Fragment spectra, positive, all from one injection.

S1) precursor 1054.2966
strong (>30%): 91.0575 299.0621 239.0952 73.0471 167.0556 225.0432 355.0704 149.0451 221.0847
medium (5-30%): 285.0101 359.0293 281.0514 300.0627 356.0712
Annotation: Unknown. RT = 477 s

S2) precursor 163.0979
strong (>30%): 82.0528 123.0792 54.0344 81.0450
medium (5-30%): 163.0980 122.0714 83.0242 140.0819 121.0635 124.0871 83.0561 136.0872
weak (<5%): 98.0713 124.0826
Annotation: Composition C8H11N4+; not identified further. RT = 479 s.
Annotated peaks: 54.0344: C3H4N+ (C5H7N3 lost); 81.0450: C4H5N2+ (C4H6N2 lost); 98.0713: C4H8N3+ (C4H3N lost); 122.0714: C6H8N3+ (C2H3N lost); 123.0792: C6H9N3+•; 124.0871: C6H10N3+ (C2HN lost); 136.0872: C7H10N3+ (HCN lost); 163.0980: C8H11N4+ precursor

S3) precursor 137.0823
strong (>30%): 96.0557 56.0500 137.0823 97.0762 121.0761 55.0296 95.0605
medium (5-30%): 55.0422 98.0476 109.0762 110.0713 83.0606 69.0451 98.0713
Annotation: Composition C6H9N4+; not identified further. RT = 478 s.
Annotated peaks: 55.0296: C2H3N2+ (C4H6N2 lost); 56.0500: C3H6N+ (C3H3N3 lost); 69.0451: C3H5N2+ (C3H4N2 lost); 83.0606: C4H7N2+ (C2H2N2 lost); 95.0605: C5H7N2+ (CH2N2 lost); 96.0557: C4H6N3+ (C2H3N lost); 97.0762: C5H9N2+ (CN2 lost); 98.0713: C4H8N3+ (C2HN lost); 110.0713: C5H8N3+ (HCN lost); 137.0823: C6H9N4+ precursor

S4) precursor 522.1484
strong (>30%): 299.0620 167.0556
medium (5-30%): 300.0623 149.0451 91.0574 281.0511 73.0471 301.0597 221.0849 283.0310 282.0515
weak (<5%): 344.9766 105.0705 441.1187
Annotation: Not annotated. RT = 476 s

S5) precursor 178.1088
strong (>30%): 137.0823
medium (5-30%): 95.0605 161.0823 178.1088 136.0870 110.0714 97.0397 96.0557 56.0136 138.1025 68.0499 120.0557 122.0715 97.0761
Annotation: Composition C8H12N5+; not identified further. RT = 479 s.
Annotated peaks: 68.0499: C4H6N+ (C4H6N4 lost); 95.0605: C5H7N2+ (C3H5N3 lost); 96.0557: C4H6N3+ (C4H6N2 lost); 97.0761: C5H9N2+ (C3H3N3 lost); 110.0714: C5H8N3+ (C3H4N2 lost); 120.0557: C6H6N3+ (C2H6N2 lost); 122.0715: C6H8N3+ (C2H4N2 lost); 136.0870: C7H10N3+ (CH2N2 lost); 137.0823: C6H9N4+ (C2H3N lost); 138.1025: C7H12N3+ (CN2 lost); 161.0823: C8H9N4+ (NH3 lost); 178.1088: C8H12N5+ precursor

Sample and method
Acquired on: Q Exactive
Run type: blank
Method: no injection blank
Repository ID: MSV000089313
